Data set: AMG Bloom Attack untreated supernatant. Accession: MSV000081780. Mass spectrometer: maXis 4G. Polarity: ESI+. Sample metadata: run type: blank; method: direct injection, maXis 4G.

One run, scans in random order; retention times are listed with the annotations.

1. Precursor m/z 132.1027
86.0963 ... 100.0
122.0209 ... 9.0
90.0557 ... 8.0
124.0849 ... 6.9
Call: C6H14NO2+; most likely C6H13NO2 as [M+H]+. No structure assigned. RT 2.9 min.
Structure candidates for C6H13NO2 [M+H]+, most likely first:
Isoleucine, CCC(C)C(N)C(=O)O, p=0.26
Leucine, CC(C)CC(N)C(=O)O, p=0.05
none of these, p=0.69

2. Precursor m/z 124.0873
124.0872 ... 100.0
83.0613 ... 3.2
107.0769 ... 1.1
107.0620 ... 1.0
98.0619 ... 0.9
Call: Composition C6H10N3+; not identified further. RT 6.5 min.

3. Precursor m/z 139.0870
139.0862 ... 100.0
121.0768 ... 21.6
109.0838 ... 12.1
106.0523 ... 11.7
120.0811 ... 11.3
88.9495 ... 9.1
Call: C7H11N2O+; most likely C7H10N2O as [M+H]+. No structure assigned. RT 12.9 min.

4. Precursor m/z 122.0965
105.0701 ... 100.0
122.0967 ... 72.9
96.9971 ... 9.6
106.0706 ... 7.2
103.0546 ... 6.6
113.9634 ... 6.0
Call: Composition C8H12N+; not identified further. RT 1.2 min.

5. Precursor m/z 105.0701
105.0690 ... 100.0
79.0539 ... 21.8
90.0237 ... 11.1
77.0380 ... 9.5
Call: Composition C8H9+; not identified further. RT 2.8 min.
